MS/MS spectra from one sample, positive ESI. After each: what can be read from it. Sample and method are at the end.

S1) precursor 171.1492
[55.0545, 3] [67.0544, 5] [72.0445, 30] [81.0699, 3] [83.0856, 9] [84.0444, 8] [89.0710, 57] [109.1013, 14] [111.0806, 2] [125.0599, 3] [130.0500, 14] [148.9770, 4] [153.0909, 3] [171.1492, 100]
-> C9H19N2O+; most likely C9H18N2O as [M+H]+. No structure assigned. Retention 7.2 min.
Assigned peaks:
171.1492: C9H19N2O+ (precursor)
111.0806: C7H11O+ loss of C2H8N2
109.1013: C8H13+ loss of CH6N2O
89.0710: C3H9N2O+ loss of C6H10
84.0444: C4H6NO+ loss of C5H13N
83.0856: C6H11+ loss of C3H8N2O
81.0699: C6H9+ loss of C3H10N2O
72.0445: C3H6NO+ loss of C6H13N
67.0544: C5H7+
55.0545: C4H7+
Candidates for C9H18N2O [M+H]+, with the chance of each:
3-Cyclohexyl-1,1-dimethylurea, CN(C)C(=O)NC1CCCCC1: 14%
something else: 86%

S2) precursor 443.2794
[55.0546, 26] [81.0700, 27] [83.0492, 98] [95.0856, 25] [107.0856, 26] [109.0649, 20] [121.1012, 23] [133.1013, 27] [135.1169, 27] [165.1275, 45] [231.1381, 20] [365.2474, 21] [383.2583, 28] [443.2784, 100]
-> Ion formula C27H39O5+; adduct and structure open. Retention 6.6 min.
Assigned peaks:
443.2784: C27H39O5+ (precursor)
383.2583: C25H35O3+ loss of C2H4O2
365.2474: C25H33O2+ loss of C2H6O3
231.1381: C15H19O2+
165.1275: C11H17O+
135.1169: C10H15+
133.1013: C10H13+
121.1012: C9H13+
109.0649: C7H9O+
107.0856: C8H11+
95.0856: C7H11+
83.0492: C5H7O+
81.0700: C6H9+
55.0546: C4H7+

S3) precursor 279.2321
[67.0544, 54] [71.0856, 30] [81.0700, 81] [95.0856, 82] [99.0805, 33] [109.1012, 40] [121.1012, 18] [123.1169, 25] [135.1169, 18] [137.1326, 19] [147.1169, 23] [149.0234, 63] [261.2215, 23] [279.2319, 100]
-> Ion formula C18H31O2+; adduct and structure open. Retention 7.0 min.
Assigned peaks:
279.2319: C18H31O2+ (precursor)
261.2215: C18H29O+ loss of H2O
147.1169: C11H15+
137.1326: C10H17+
135.1169: C10H15+
123.1169: C9H15+
121.1012: C9H13+
109.1012: C8H13+
99.0805: C6H11O+
95.0856: C7H11+
81.0700: C6H9+
71.0856: C5H11+
67.0544: C5H7+

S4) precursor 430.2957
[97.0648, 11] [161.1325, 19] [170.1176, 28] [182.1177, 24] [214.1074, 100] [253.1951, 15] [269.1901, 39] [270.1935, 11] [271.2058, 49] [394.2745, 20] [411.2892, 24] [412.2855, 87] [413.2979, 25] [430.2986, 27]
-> [M+H]+ of C26H39NO4; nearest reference CCC(C)c1c(O)c(C(=O)C2C3C(C)CC(C)CC3C=CC2C2(C)OC2C)c(O)n1C, or a close isomer. Retention 6.7 min.
Assigned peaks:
430.2986: C26H40NO4+ (precursor)
412.2855: C26H38NO3+ loss of H2O
394.2745: C26H36NO2+ loss of 2 H2O
214.1074: C10H16NO4+
182.1177: C10H16NO2+
170.1176: C9H16NO2+
161.1325: C12H17+
97.0648: C6H9O+

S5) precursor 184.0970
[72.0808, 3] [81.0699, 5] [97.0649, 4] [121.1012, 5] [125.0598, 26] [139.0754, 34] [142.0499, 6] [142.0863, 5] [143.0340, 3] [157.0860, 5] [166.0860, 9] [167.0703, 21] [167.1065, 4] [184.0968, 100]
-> C9H14NO3+; most likely C9H13NO3 as [M+H]+. No structure assigned. Retention 6.7 min.
Assigned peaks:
184.0968: C9H14NO3+ (precursor)
167.0703: C9H11O3+ loss of NH3
166.0860: C9H12NO2+ loss of H2O
157.0860: C8H13O3+ loss of HCN
142.0863: C7H12NO2+ loss of C2H2O
142.0499: C6H8NO3+ loss of C3H6
139.0754: C8H11O2+ loss of CH3NO
125.0598: C7H9O2+ loss of C2H5NO
97.0649: C6H9O+ loss of C3H5NO2
81.0699: C6H9+
72.0808: C4H10N+
Candidates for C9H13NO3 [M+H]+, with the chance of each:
3-Aipta, CC(=O)C1=C(O)C(C(C)C)NC1=O: 15%
something else: 85%

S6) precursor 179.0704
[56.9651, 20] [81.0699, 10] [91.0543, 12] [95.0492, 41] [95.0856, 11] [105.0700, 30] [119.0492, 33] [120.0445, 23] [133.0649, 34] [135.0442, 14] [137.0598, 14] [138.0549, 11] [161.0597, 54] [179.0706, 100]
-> Ion formula C10H11O3+; adduct and structure open. Retention 6.7 min.
Assigned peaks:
179.0706: C10H11O3+ (precursor)
161.0597: C10H9O2+ loss of H2O
137.0598: C8H9O2+ loss of C2H2O
135.0442: C8H7O2+ loss of C2H4O
133.0649: C9H9O+ loss of CH2O2
119.0492: C8H7O+ loss of C2H4O2
105.0700: C8H9+ loss of C2H2O3
95.0856: C7H11+ loss of C3O3
95.0492: C6H7O+ loss of C4H4O2
91.0543: C7H7+ loss of C3H4O3
81.0699: C6H9+ loss of C4H2O3

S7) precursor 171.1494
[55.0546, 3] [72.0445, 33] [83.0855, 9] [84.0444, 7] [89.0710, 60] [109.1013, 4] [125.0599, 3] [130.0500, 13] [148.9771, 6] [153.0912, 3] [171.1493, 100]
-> C9H19N2O+; most likely C9H18N2O as [M+H]+. No structure assigned. Retention 6.5 min.
Assigned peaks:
171.1493: C9H19N2O+ (precursor)
109.1013: C8H13+ loss of CH6N2O
89.0710: C3H9N2O+ loss of C6H10
84.0444: C4H6NO+ loss of C5H13N
83.0855: C6H11+ loss of C3H8N2O
72.0445: C3H6NO+ loss of C6H13N
55.0546: C4H7+
Candidates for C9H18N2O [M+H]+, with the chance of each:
3-Cyclohexyl-1,1-dimethylurea, CN(C)C(=O)NC1CCCCC1: 14%
something else: 86%

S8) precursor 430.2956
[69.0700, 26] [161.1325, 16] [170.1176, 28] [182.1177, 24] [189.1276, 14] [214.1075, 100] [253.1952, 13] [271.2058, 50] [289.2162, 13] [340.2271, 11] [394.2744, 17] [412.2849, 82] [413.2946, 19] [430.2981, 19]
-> C26H39NO4, [M+H]+: CC1(C2C=CC3CC(C)CC(C)C3C2C(=O)c2c(O)c(C(C)CC)n(C)c2O)OC1C or an isomer (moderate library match). Retention 6.9 min.
Assigned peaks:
430.2981: C26H40NO4+ (precursor)
412.2849: C26H38NO3+ loss of H2O
394.2744: C26H36NO2+ loss of 2 H2O
340.2271: C22H30NO2+ loss of C4H10O2
214.1075: C10H16NO4+
189.1276: C13H17O+
182.1177: C10H16NO2+
170.1176: C9H16NO2+
161.1325: C12H17+
69.0700: C5H9+

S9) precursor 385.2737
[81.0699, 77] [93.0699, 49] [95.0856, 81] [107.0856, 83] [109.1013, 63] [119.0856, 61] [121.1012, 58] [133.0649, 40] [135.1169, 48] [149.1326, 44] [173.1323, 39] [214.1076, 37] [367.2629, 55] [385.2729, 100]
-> Ion formula C25H37O3+; adduct and structure open. Retention 6.6 min.
Assigned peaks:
385.2729: C25H37O3+ (precursor)
367.2629: C25H35O2+ loss of H2O
173.1323: C13H17+
149.1326: C11H17+
135.1169: C10H15+
133.0649: C9H9O+
121.1012: C9H13+
119.0856: C9H11+
109.1013: C8H13+
107.0856: C8H11+
95.0856: C7H11+
93.0699: C7H9+
81.0699: C6H9+

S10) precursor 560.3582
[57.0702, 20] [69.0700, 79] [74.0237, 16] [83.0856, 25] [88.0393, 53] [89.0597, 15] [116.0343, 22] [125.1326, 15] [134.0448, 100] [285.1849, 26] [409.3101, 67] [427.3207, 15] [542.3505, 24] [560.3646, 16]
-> Best ion formula, uncertain: C32H50NO7+. Retention 6.8 min.
Assigned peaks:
560.3646: C32H50NO7+ (precursor)
427.3207: C28H43O3+
409.3101: C28H41O2+
285.1849: C19H25O2+
134.0448: C4H8NO4+
125.1326: C9H17+
116.0343: C4H6NO3+
88.0393: C3H6NO2+
83.0856: C6H11+
74.0237: C2H4NO2+
69.0700: C5H9+
57.0702: C4H9+

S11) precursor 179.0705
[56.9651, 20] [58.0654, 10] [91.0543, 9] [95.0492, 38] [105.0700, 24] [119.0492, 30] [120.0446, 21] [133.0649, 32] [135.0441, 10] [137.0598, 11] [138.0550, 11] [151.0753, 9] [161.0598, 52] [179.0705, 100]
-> C10H11O3+; most likely C10H10O3 as [M+H]+. No structure assigned. Retention 6.5 min.
Assigned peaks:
179.0705: C10H11O3+ (precursor)
161.0598: C10H9O2+ loss of H2O
151.0753: C9H11O2+ loss of CO
137.0598: C8H9O2+ loss of C2H2O
135.0441: C8H7O2+ loss of C2H4O
133.0649: C9H9O+ loss of CH2O2
119.0492: C8H7O+ loss of C2H4O2
105.0700: C8H9+ loss of C2H2O3
95.0492: C6H7O+ loss of C4H4O2
91.0543: C7H7+ loss of C3H4O3

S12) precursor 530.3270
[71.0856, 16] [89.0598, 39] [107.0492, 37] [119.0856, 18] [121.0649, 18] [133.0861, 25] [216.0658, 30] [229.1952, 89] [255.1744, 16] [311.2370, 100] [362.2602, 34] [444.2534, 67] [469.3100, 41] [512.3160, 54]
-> C34H44NO4+; most likely C34H43NO4 as [M+H]+. No structure assigned. Retention 7.1 min.
Assigned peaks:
512.3160: C34H42NO3+ loss of H2O
469.3100: C33H41O2+ loss of CH3NO2
444.2534: C29H34NO3+ loss of C5H10O
362.2602: C26H34O+•
311.2370: C22H31O+
255.1744: C18H23O+
229.1952: C17H25+
216.0658: C12H10NO3+
121.0649: C8H9O+
119.0856: C9H11+
107.0492: C7H7O+
71.0856: C5H11+

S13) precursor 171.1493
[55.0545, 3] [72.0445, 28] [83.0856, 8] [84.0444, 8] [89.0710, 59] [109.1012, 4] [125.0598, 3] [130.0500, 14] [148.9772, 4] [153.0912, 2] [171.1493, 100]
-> C9H19N2O+; most likely C9H18N2O as [M+H]+. No structure assigned. Retention 7.0 min.
Assigned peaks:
171.1493: C9H19N2O+ (precursor)
109.1012: C8H13+ loss of CH6N2O
89.0710: C3H9N2O+ loss of C6H10
84.0444: C4H6NO+ loss of C5H13N
83.0856: C6H11+ loss of C3H8N2O
72.0445: C3H6NO+ loss of C6H13N
55.0545: C4H7+
Candidates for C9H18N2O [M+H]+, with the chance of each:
3-Cyclohexyl-1,1-dimethylurea, CN(C)C(=O)NC1CCCCC1: 14%
something else: 86%

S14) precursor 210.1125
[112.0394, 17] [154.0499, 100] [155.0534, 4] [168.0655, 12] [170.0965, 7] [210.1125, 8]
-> Ion formula C11H16NO3+; adduct and structure open. Retention 7.0 min.
Assigned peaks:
210.1125: C11H16NO3+ (precursor)
168.0655: C8H10NO3+ loss of C3H6
154.0499: C7H8NO3+ loss of C4H8
112.0394: C5H6NO2+ loss of C6H10O

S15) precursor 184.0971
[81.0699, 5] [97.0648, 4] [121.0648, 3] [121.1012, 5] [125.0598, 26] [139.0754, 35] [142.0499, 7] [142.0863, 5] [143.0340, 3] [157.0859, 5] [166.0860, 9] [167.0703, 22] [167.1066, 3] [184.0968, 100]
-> C9H14NO3+; most likely C9H13NO3 as [M+H]+. No structure assigned. Retention 6.9 min.
Assigned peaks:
184.0968: C9H14NO3+ (precursor)
167.0703: C9H11O3+ loss of NH3
166.0860: C9H12NO2+ loss of H2O
157.0859: C8H13O3+ loss of HCN
142.0863: C7H12NO2+ loss of C2H2O
142.0499: C6H8NO3+ loss of C3H6
139.0754: C8H11O2+ loss of CH3NO
125.0598: C7H9O2+ loss of C2H5NO
121.0648: C8H9O+ loss of CH5NO2
97.0648: C6H9O+ loss of C3H5NO2
81.0699: C6H9+
Candidates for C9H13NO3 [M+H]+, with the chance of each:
3-Aipta, CC(=O)C1=C(O)C(C(C)C)NC1=O: 20%
something else: 80%

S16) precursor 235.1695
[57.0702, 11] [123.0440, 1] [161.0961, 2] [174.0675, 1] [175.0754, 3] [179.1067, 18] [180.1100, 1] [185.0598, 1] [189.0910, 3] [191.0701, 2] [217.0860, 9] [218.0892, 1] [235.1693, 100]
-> C15H23O2+; most likely C15H22O2 as [M+H]+. No structure assigned. Retention 6.8 min.
Assigned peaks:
235.1693: C15H23O2+ (precursor)
179.1067: C11H15O2+ loss of C4H8
161.0961: C11H13O+ loss of C4H10O
123.0440: C7H7O2+
57.0702: C4H9+
Candidates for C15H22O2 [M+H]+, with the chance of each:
3,5-Ditert-butyl-4-hydroxybenzaldehyde, CC(C)(C)c1cc(C=O)cc(C(C)(C)C)c1O: 38%
3,5-Di-tert-butylsalicylaldehyde, CC(C)(C)c1cc(C=O)c(O)c(C(C)(C)C)c1: 19%
3,5-Di-tert-butylbenzoic acid, CC(C)(C)c1cc(C(=O)O)cc(C(C)(C)C)c1: 4%
something else: 39%

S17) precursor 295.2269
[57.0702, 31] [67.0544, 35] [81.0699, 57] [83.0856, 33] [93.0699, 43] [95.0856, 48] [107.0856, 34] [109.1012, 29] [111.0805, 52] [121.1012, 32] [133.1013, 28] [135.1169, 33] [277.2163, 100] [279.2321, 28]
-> Ion formula C18H31O3+; adduct and structure open. Retention 6.6 min.
Assigned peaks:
277.2163: C18H29O2+ loss of H2O
135.1169: C10H15+
133.1013: C10H13+
121.1012: C9H13+
111.0805: C7H11O+
109.1012: C8H13+
107.0856: C8H11+
95.0856: C7H11+
93.0699: C7H9+
83.0856: C6H11+
81.0699: C6H9+
67.0544: C5H7+
57.0702: C4H9+

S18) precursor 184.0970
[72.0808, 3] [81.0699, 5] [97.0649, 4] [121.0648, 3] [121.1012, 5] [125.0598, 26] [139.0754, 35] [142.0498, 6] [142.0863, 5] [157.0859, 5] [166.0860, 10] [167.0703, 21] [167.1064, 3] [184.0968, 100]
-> Ion formula C9H14NO3+; adduct and structure open. Retention 7.1 min.
Assigned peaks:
184.0968: C9H14NO3+ (precursor)
167.0703: C9H11O3+ loss of NH3
166.0860: C9H12NO2+ loss of H2O
157.0859: C8H13O3+ loss of HCN
142.0863: C7H12NO2+ loss of C2H2O
142.0498: C6H8NO3+ loss of C3H6
139.0754: C8H11O2+ loss of CH3NO
125.0598: C7H9O2+ loss of C2H5NO
121.0648: C8H9O+ loss of CH5NO2
97.0649: C6H9O+ loss of C3H5NO2
81.0699: C6H9+
72.0808: C4H10N+

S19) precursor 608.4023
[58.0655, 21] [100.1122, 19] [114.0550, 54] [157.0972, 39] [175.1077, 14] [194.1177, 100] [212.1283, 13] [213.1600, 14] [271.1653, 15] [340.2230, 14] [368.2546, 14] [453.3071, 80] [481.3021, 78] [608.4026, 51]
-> C31H54N5O7+; most likely C31H53N5O7 as [M+H]+. No structure assigned. Retention 7.0 min.
Assigned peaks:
608.4026: C31H54N5O7+ (precursor)
481.3021: C24H41N4O6+
453.3071: C23H41N4O5+
368.2546: C19H34N3O4+
340.2230: C17H30N3O4+
271.1653: C13H23N2O4+
213.1600: C11H21N2O2+
212.1283: C11H18NO3+
194.1177: C11H16NO2+
175.1077: C7H15N2O3+
157.0972: C7H13N2O2+
114.0550: C5H8NO2+
100.1122: C6H14N+
58.0655: C3H8N+
Candidates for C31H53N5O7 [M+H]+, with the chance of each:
CCC(C)C1NC(=O)C2CCCN2C(=O)C(C(C)CC)OC(=O)CCNC(=O)C(C)N(C)C(=O)C(C(C)CC)N(C)C1=O: 7%
CCC(C)C1N=C(O)C2CCCN2C(=O)C(CC(C)C)OC(=O)CCN=C(O)C(C)N(C)C(=O)C(C(C)CC)N(C)C1=O: 6%
something else: 87%

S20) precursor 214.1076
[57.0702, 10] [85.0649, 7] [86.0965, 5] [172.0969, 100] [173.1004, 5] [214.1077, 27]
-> Ion formula C10H16NO4+; adduct and structure open. Retention 6.5 min.
Assigned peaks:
214.1077: C10H16NO4+ (precursor)
172.0969: C8H14NO3+ loss of C2H2O
86.0965: C5H12N+
85.0649: C5H9O+
57.0702: C4H9+

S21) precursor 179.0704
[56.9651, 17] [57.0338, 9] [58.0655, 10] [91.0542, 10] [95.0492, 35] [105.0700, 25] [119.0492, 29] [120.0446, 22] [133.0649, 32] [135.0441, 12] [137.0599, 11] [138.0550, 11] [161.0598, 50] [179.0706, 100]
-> C10H11O3+; most likely C10H10O3 as [M+H]+. No structure assigned. Retention 7.0 min.
Assigned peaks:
179.0706: C10H11O3+ (precursor)
161.0598: C10H9O2+ loss of H2O
137.0599: C8H9O2+ loss of C2H2O
135.0441: C8H7O2+ loss of C2H4O
133.0649: C9H9O+ loss of CH2O2
119.0492: C8H7O+ loss of C2H4O2
105.0700: C8H9+ loss of C2H2O3
95.0492: C6H7O+ loss of C4H4O2
91.0542: C7H7+ loss of C3H4O3
57.0338: C3H5O+

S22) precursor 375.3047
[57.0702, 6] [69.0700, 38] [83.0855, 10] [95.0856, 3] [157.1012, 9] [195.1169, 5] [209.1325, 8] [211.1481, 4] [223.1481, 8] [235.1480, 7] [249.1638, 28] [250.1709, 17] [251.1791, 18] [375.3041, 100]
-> Ion formula C28H39+; adduct and structure open. Retention 7.0 min.
Assigned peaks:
375.3041: C28H39+ (precursor)
251.1791: C19H23+
250.1709: C19H22+•
249.1638: C19H21+
235.1480: C18H19+
223.1481: C17H19+
211.1481: C16H19+
209.1325: C16H17+
195.1169: C15H15+
157.1012: C12H13+
95.0856: C7H11+
83.0855: C6H11+
69.0700: C5H9+
57.0702: C4H9+

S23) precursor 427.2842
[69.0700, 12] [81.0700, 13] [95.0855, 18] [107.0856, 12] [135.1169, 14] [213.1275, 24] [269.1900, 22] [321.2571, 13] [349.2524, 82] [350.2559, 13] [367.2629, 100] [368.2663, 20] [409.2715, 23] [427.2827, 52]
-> Ion formula C27H39O4+; adduct and structure open. Retention 6.6 min.
Assigned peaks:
427.2827: C27H39O4+ (precursor)
367.2629: C25H35O2+ loss of C2H4O2
349.2524: C25H33O+ loss of C2H6O3
321.2571: C24H33+
269.1900: C19H25O+
213.1275: C15H17O+
135.1169: C10H15+
107.0856: C8H11+
95.0855: C7H11+
81.0700: C6H9+
69.0700: C5H9+

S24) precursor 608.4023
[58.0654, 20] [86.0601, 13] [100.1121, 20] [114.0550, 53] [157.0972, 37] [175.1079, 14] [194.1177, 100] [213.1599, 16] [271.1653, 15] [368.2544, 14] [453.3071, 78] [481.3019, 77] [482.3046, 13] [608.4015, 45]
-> C31H54N5O7+; most likely C31H53N5O7 as [M+H]+. No structure assigned. Class: Peptidomimetics. Retention 7.2 min.
Assigned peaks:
608.4015: C31H54N5O7+ (precursor)
481.3019: C24H41N4O6+
453.3071: C23H41N4O5+
368.2544: C19H34N3O4+
271.1653: C13H23N2O4+
213.1599: C11H21N2O2+
194.1177: C11H16NO2+
175.1079: C7H15N2O3+
157.0972: C7H13N2O2+
114.0550: C5H8NO2+
100.1121: C6H14N+
86.0601: C4H8NO+
58.0654: C3H8N+
Candidates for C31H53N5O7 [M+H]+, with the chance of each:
CCC(C)C1NC(=O)C2CCCN2C(=O)C(C(C)CC)OC(=O)CCNC(=O)C(C)N(C)C(=O)C(C(C)CC)N(C)C1=O: 7%
CCC(C)C1N=C(O)C2CCCN2C(=O)C(CC(C)C)OC(=O)CCN=C(O)C(C)N(C)C(=O)C(C(C)CC)N(C)C1=O: 6%
something else: 87%

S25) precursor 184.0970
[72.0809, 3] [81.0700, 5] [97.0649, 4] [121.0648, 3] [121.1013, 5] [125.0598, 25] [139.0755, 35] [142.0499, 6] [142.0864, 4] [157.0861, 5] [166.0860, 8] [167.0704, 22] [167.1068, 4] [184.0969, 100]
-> C9H14NO3+; most likely C9H13NO3 as [M+H]+. No structure assigned. Retention 6.5 min.
Assigned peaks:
184.0969: C9H14NO3+ (precursor)
167.0704: C9H11O3+ loss of NH3
166.0860: C9H12NO2+ loss of H2O
157.0861: C8H13O3+ loss of HCN
142.0864: C7H12NO2+ loss of C2H2O
142.0499: C6H8NO3+ loss of C3H6
139.0755: C8H11O2+ loss of CH3NO
125.0598: C7H9O2+ loss of C2H5NO
121.0648: C8H9O+ loss of CH5NO2
97.0649: C6H9O+ loss of C3H5NO2
81.0700: C6H9+
72.0809: C4H10N+
Candidates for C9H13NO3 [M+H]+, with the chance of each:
3-Aipta, CC(=O)C1=C(O)C(C(C)C)NC1=O: 15%
something else: 85%

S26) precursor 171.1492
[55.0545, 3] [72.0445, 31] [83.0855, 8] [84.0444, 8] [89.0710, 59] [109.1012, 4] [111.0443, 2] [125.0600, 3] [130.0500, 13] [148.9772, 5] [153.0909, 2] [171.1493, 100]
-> C9H19N2O+; most likely C9H18N2O as [M+H]+. No structure assigned. Retention 6.7 min.
Assigned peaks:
171.1493: C9H19N2O+ (precursor)
109.1012: C8H13+ loss of CH6N2O
89.0710: C3H9N2O+ loss of C6H10
84.0444: C4H6NO+ loss of C5H13N
83.0855: C6H11+ loss of C3H8N2O
72.0445: C3H6NO+ loss of C6H13N
55.0545: C4H7+
Candidates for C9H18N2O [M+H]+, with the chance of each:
3-Cyclohexyl-1,1-dimethylurea, CN(C)C(=O)NC1CCCCC1: 14%
something else: 86%

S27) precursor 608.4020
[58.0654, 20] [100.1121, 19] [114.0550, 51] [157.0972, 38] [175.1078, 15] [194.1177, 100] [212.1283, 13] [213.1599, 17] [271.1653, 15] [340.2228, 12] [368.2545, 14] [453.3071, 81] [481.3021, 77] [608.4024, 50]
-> C31H54N5O7+; most likely C31H53N5O7 as [M+H]+. No structure assigned. Retention 6.6 min.
Assigned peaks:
608.4024: C31H54N5O7+ (precursor)
481.3021: C24H41N4O6+
453.3071: C23H41N4O5+
368.2545: C19H34N3O4+
340.2228: C17H30N3O4+
271.1653: C13H23N2O4+
213.1599: C11H21N2O2+
212.1283: C11H18NO3+
194.1177: C11H16NO2+
175.1078: C7H15N2O3+
157.0972: C7H13N2O2+
114.0550: C5H8NO2+
100.1121: C6H14N+
58.0654: C3H8N+
Candidates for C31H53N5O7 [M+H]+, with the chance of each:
CCC(C)C1NC(=O)C2CCCN2C(=O)C(C(C)CC)OC(=O)CCNC(=O)C(C)N(C)C(=O)C(C(C)CC)N(C)C1=O: 7%
CCC(C)C1N=C(O)C2CCCN2C(=O)C(CC(C)C)OC(=O)CCN=C(O)C(C)N(C)C(=O)C(C(C)CC)N(C)C1=O: 6%
something else: 87%

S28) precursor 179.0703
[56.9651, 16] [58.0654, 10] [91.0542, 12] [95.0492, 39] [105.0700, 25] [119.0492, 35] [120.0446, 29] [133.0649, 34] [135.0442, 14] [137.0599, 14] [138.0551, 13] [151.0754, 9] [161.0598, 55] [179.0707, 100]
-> C10H11O3+; most likely C10H10O3 as [M+H]+. No structure assigned. Retention 7.2 min.
Assigned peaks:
179.0707: C10H11O3+ (precursor)
161.0598: C10H9O2+ loss of H2O
151.0754: C9H11O2+ loss of CO
137.0599: C8H9O2+ loss of C2H2O
135.0442: C8H7O2+ loss of C2H4O
133.0649: C9H9O+ loss of CH2O2
119.0492: C8H7O+ loss of C2H4O2
105.0700: C8H9+ loss of C2H2O3
95.0492: C6H7O+ loss of C4H4O2
91.0542: C7H7+ loss of C3H4O3

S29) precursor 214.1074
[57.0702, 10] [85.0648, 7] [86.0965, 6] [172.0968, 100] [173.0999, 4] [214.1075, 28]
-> Ion formula C10H16NO4+; adduct and structure open. Retention 6.9 min.
Assigned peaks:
214.1075: C10H16NO4+ (precursor)
172.0968: C8H14NO3+ loss of C2H2O
86.0965: C5H12N+
85.0648: C5H9O+
57.0702: C4H9+

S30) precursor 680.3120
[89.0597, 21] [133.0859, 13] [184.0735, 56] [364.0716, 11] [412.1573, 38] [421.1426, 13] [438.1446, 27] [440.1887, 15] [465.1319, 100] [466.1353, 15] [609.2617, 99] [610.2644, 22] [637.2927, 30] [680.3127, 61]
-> Formula only (level 4): ion C30H50NO16+; adduct uncertain. Retention 7.2 min.
Assigned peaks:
680.3127: C30H50NO16+ (precursor)
637.2927: C28H47NO15+•
609.2617: C26H43NO15+•
438.1446: C13H28NO15+
364.0716: C9H18NO14+
184.0735: C9H12O4+•
133.0859: C6H13O3+
89.0597: C4H9O2+

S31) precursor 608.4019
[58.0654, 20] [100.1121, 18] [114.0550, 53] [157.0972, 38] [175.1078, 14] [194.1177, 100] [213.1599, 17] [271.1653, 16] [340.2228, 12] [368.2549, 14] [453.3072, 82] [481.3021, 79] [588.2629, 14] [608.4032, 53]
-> C31H54N5O7+; most likely C31H53N5O7 as [M+H]+. No structure assigned. Class: Peptidomimetics. Retention 6.8 min.
Assigned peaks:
608.4032: C31H54N5O7+ (precursor)
481.3021: C24H41N4O6+
453.3072: C23H41N4O5+
368.2549: C19H34N3O4+
340.2228: C17H30N3O4+
271.1653: C13H23N2O4+
213.1599: C11H21N2O2+
194.1177: C11H16NO2+
175.1078: C7H15N2O3+
157.0972: C7H13N2O2+
114.0550: C5H8NO2+
100.1121: C6H14N+
58.0654: C3H8N+
Candidates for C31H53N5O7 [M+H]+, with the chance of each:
CCC(C)C1NC(=O)C2CCCN2C(=O)C(C(C)CC)OC(=O)CCNC(=O)C(C)N(C)C(=O)C(C(C)CC)N(C)C1=O: 7%
CCC(C)C1N=C(O)C2CCCN2C(=O)C(CC(C)C)OC(=O)CCN=C(O)C(C)N(C)C(=O)C(C(C)CC)N(C)C1=O: 6%
something else: 87%

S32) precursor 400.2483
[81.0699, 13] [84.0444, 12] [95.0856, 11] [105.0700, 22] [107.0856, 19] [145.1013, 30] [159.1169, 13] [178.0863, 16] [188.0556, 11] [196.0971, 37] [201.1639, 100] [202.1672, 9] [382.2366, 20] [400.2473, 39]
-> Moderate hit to Altersetin, C1CC(C)CC2C=CC(C=CC=CC)C(C)(C(O)=C3C(=O)C(C(C)O)N=C3O)C12; C24H33NO4 as [M+H]+. The formula is firmer than the structure. Could also be CC=CC=CC1C=CC2CC(C)CCC2C1(C)C(=O)c1c(O)[nH]c(C(C)O)c1O. Retention 7.1 min.
Assigned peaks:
400.2473: C24H34NO4+ (precursor)
382.2366: C24H32NO3+ loss of H2O
201.1639: C15H21+
196.0971: C10H14NO3+
178.0863: C10H12NO2+
159.1169: C12H15+
145.1013: C11H13+
107.0856: C8H11+
105.0700: C8H9+
95.0856: C7H11+
84.0444: C4H6NO+
81.0699: C6H9+

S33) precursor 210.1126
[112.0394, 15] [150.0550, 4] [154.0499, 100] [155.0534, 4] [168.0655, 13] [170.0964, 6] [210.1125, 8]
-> C11H16NO3+; most likely C11H15NO3 as [M+H]+. No structure assigned. Retention 6.6 min.
Assigned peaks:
210.1125: C11H16NO3+ (precursor)
168.0655: C8H10NO3+ loss of C3H6
154.0499: C7H8NO3+ loss of C4H8
150.0550: C8H8NO2+ loss of C3H8O
112.0394: C5H6NO2+ loss of C6H10O

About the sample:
Species: Alternaria
Instrument: Q Exactive
Study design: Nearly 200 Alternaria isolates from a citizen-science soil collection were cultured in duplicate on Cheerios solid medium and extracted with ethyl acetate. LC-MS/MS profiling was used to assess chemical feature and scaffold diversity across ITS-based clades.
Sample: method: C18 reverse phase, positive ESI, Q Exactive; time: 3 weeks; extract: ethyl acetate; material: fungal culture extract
Title: Chemical and Genetic Fungal Diversity
Tags: LCMS, ALTERNARIA
Accession: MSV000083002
